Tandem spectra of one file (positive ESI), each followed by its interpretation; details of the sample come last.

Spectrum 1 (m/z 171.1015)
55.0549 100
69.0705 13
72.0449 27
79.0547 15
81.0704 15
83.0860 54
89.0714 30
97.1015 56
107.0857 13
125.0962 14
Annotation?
The ion is C9H15O3+. Class: Lactones. RT 2.7 min.
Peak assignments: 55.0549 = C4H7+; 69.0705 = C5H9+; 79.0547 = C6H7+ (loss of C3H8O3); 81.0704 = C6H9+ (loss of C3H6O3); 83.0860 = C6H11+ (loss of C3H4O3); 97.1015 = C7H13+ (loss of C2H2O3); 107.0857 = C8H11+ (loss of CH2O2 + H2O); 125.0962 = C8H13O+ (loss of CH2O2)

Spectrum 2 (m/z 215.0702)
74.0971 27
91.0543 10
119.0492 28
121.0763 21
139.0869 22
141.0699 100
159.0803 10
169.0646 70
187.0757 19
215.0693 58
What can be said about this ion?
The ion is C13H11O3+. RT 2.8 min.
Peak assignments: 91.0543 = C7H7+; 119.0492 = C8H7O+ (loss of C5H4O2); 141.0699 = C11H9+ (loss of C2H2O3); 159.0803 = C11H11O+ (loss of C2O2); 169.0646 = C12H9O+ (loss of CH2O2); 187.0757 = C12H11O2+ (loss of CO); 215.0693 = precursor

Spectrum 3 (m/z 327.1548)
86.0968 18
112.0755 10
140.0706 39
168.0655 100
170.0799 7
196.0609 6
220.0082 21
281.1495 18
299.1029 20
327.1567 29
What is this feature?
Likely formula C15H22N2O6 ([M+H]+, ion C15H23N2O6+). Class: Carboxylic acids and derivatives. RT 2.8 min.
Peak assignments: 86.0968 = C5H12N+; 112.0755 = C6H10NO+; 140.0706 = C7H10NO2+; 168.0655 = C8H10NO3+; 196.0609 = C9H10NO4+; 281.1495 = C14H21N2O4+ (loss of CH2O2); 327.1567 = precursor

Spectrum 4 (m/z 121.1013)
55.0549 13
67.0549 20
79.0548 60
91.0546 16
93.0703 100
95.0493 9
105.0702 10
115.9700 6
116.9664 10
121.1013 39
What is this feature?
The ion is C9H13+. May be an in-source fragment. RT 2.8 min.
Peak assignments: 55.0549 = C4H7+ (loss of C5H6); 67.0549 = C5H7+ (loss of C4H6); 79.0548 = C6H7+ (loss of C3H6); 91.0546 = C7H7+ (loss of C2H6); 93.0703 = C7H9+ (loss of C2H4); 105.0702 = C8H9+ (loss of CH4); 121.1013 = precursor

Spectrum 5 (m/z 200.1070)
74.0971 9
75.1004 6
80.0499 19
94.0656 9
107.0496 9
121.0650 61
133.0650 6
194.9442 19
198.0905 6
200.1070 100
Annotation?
The ion is C13H14NO+. RT 2.8 min.
Ranked candidates for C13H13NO [M]+: 4-(2-pyridin-1-ium-1-ylethyl)phenolate, [O-]c1ccc(CC[n+]2ccccc2)cc1 (24%); not listed (76%)
Peak assignments: 80.0499 = C5H6N+; 94.0656 = C6H8N+; 107.0496 = C7H7O+ (loss of C6H7N); 121.0650 = C8H9O+ (loss of C5H5N); 133.0650 = C9H9O+ (loss of C4H5N); 200.1070 = precursor

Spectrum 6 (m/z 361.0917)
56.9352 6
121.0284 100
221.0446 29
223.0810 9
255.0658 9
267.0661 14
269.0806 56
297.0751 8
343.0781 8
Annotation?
Likely formula C18H16O8 ([M+H]+, ion C18H17O8+). RT 2.8 min.
Peak assignments: 121.0284 = C7H5O2+; 221.0446 = C11H9O5+; 255.0658 = C15H11O4+; 267.0661 = C16H11O4+ (loss of C2H6O4); 269.0806 = C16H13O4+ (loss of C2H4O4)

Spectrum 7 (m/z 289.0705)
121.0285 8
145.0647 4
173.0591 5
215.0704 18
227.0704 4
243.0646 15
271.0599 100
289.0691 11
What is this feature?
Likely formula C15H12O6 ([M+H]+, ion C15H13O6+). RT 3.0 min.
Peak assignments: 121.0285 = C7H5O2+; 145.0647 = C10H9O+; 173.0591 = C11H9O2+; 215.0704 = C13H11O3+ (loss of C2H2O3); 227.0704 = C14H11O3+ (loss of CH2O3); 271.0599 = C15H11O5+ (loss of H2O); 289.0691 = precursor

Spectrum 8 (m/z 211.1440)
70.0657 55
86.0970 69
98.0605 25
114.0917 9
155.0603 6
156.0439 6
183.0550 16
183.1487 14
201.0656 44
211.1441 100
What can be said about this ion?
Likely formula C11H18N2O2 ([M+H]+, ion C11H19N2O2+). Class: Carboxylic acids and derivatives. RT 3.1 min.
Ranked candidates: Cyclo(proline-leucine), CC(C)CC1NC(=O)C2CCCN2C1=O as [M+H]+ (35%); Pro-ile, CCC(C)C(NC(=O)C1CCCN1)C(=O)O as [M+H-H2O]+ (3%); not listed (62%)
Peak assignments: 70.0657 = C4H8N+; 86.0970 = C5H12N+; 98.0605 = C5H8NO+; 114.0917 = C6H12NO+ (loss of C5H7NO); 183.1487 = C10H19N2O+ (loss of CO); 211.1441 = precursor

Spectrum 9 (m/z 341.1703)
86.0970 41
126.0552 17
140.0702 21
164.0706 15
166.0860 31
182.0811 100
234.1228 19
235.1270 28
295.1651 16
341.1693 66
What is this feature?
The ion is C16H25N2O6+. Class: Carboxylic acids and derivatives. RT 3.1 min.
Peak assignments: 86.0970 = C5H12N+; 126.0552 = C6H8NO2+; 140.0702 = C7H10NO2+; 164.0706 = C9H10NO2+; 166.0860 = C9H12NO2+; 182.0811 = C9H12NO3+; 295.1651 = C15H23N2O4+ (loss of CH2O2); 341.1693 = precursor

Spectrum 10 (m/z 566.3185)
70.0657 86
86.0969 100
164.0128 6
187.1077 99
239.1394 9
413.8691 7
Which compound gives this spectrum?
No annotation. RT 3.2 min.

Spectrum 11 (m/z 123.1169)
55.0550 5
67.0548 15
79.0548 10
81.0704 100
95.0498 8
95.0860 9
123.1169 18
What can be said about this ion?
The ion is C9H15+. RT 3.2 min.
Peak assignments: 55.0550 = C4H7+ (loss of C5H8); 67.0548 = C5H7+ (loss of C4H8); 79.0548 = C6H7+ (loss of C3H8); 81.0704 = C6H9+ (loss of C3H6); 95.0860 = C7H11+ (loss of C2H4); 123.1169 = precursor

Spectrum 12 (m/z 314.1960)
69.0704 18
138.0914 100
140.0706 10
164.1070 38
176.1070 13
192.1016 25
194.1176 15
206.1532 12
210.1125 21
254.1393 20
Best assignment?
Likely formula C16H27NO5 ([M+H]+, ion C16H28NO5+). RT 3.2 min.
Peak assignments: 69.0704 = C5H9+; 138.0914 = C8H12NO+; 140.0706 = C7H10NO2+; 164.1070 = C10H14NO+; 194.1176 = C11H16NO2+; 210.1125 = C11H16NO3+; 254.1393 = C13H20NO4+ (loss of C3H8O)

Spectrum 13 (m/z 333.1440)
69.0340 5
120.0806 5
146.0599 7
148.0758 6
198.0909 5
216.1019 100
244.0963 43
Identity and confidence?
The ion is C17H21N2O5+. Class: Carboxylic acids and derivatives. RT 3.3 min.
Peak assignments: 69.0340 = C4H5O+; 120.0806 = C8H10N+; 146.0599 = C9H8NO+; 148.0758 = C9H10NO+; 198.0909 = C13H12NO+; 216.1019 = C13H14NO2+; 244.0963 = C14H14NO3+ (loss of C3H7NO2)

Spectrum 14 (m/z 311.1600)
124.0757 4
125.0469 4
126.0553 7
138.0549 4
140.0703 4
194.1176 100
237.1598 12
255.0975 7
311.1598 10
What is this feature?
Likely formula C15H22N2O5 ([M+H]+, ion C15H23N2O5+). Class: Carboxylic acids and derivatives. RT 3.3 min.
Peak assignments: 124.0757 = C7H10NO+; 126.0553 = C6H8NO2+; 138.0549 = C7H8NO2+; 140.0703 = C7H10NO2+; 194.1176 = C11H16NO2+; 237.1598 = C13H21N2O2+ (loss of C2H2O3); 255.0975 = C11H15N2O5+ (loss of C4H8); 311.1598 = precursor

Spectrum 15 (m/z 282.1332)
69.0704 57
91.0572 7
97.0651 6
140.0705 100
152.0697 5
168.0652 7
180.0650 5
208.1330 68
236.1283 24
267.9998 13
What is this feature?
Likely formula C14H19NO5 ([M+H]+, ion C14H20NO5+). Class: Carboxylic acids and derivatives. RT 3.4 min.
Ranked candidates for C14H19NO5 [M+H]+: CCC(C)C(C(=O)O)N1C(=O)C2C3CCC(O3)C2C1=O (18%); CC(C)CC(C(=O)O)N1C(=O)C2C3CCC(O3)C2C1=O (6%); not listed (76%)
Peak assignments: 69.0704 = C5H9+; 97.0651 = C6H9O+; 140.0705 = C7H10NO2+; 168.0652 = C8H10NO3+; 180.0650 = C9H10NO3+; 208.1330 = C12H18NO2+ (loss of C2H2O3); 236.1283 = C13H18NO3+ (loss of CH2O2)

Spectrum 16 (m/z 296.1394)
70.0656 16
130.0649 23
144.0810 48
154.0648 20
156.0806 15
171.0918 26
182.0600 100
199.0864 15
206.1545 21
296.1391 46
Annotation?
Likely formula C17H17N3O2 ([M+H]+, ion C17H18N3O2+). RT 3.5 min.
Ranked candidates for C17H17N3O2 [M+H]+: O=C1C2Cc3c([nH]c4ccccc34)CN2C(=O)C2CCCN12 (48%); Cc1[nH]c2ccccc2c1C=C1NC(=O)C2CCCN2C1=O (5%); O=C1C2Cc3c([nH]c4ccccc34)CN2C(=O)CN1C1CC1 (4%); not listed (43%)
Peak assignments: 70.0656 = C4H8N+; 130.0649 = C9H8N+; 144.0810 = C10H10N+; 154.0648 = C11H8N+; 156.0806 = C11H10N+; 171.0918 = C11H11N2+; 182.0600 = C12H8NO+; 199.0864 = C12H11N2O+ (loss of C5H7NO); 296.1391 = precursor

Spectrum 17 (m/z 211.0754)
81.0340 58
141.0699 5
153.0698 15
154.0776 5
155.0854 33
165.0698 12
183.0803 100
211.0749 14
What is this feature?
The ion is C14H11O2+. RT 3.5 min.
Peak assignments: 81.0340 = C5H5O+; 141.0699 = C11H9+ (loss of C3H2O2); 153.0698 = C12H9+ (loss of C2H2O2); 155.0854 = C12H11+ (loss of C2O2); 165.0698 = C13H9+ (loss of CH2O2); 183.0803 = C13H11O+ (loss of CO); 211.0749 = precursor

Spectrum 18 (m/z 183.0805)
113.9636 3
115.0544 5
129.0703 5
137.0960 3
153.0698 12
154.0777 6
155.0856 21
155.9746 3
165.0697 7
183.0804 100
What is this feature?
The ion is C13H11O+. RT 3.5 min.
Peak assignments: 115.0544 = C9H7+ (loss of C4H4O); 129.0703 = C10H9+ (loss of C3H2O); 153.0698 = C12H9+ (loss of CH2O); 154.0777 = C12H10+•; 155.0856 = C12H11+ (loss of CO); 165.0697 = C13H9+ (loss of H2O); 183.0804 = precursor

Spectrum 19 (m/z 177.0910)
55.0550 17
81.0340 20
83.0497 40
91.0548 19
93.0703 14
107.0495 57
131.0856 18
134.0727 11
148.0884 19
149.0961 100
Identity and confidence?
The ion is C11H13O2+. RT 3.5 min.
Peak assignments: 55.0550 = C4H7+; 81.0340 = C5H5O+ (loss of C6H8O); 83.0497 = C5H7O+ (loss of C6H6O); 91.0548 = C7H7+ (loss of C4H6O2); 93.0703 = C7H9+ (loss of C4H4O2); 107.0495 = C7H7O+ (loss of C4H6O); 131.0856 = C10H11+ (loss of CH2O2); 134.0727 = C9H10O+•; 148.0884 = C10H12O+•; 149.0961 = C10H13O+ (loss of CO)

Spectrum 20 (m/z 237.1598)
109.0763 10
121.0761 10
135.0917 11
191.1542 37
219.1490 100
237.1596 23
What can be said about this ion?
Likely formula C13H20N2O2 ([M+H]+, ion C13H21N2O2+). RT 3.6 min.
Peak assignments: 109.0763 = C6H9N2+; 121.0761 = C7H9N2+; 135.0917 = C8H11N2+; 191.1542 = C12H19N2+ (loss of CH2O2); 219.1490 = C13H19N2O+ (loss of H2O); 237.1596 = precursor

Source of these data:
The study covers: Botrytis cinerea, Bacillus subtilis
MS platform: Q Exactive HF
Study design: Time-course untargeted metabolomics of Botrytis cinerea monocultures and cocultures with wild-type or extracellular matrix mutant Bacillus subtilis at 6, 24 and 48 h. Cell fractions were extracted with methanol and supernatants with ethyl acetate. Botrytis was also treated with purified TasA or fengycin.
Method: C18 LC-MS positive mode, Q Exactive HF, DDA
Project: Botrytis-Bacillus - Interaction
Keywords: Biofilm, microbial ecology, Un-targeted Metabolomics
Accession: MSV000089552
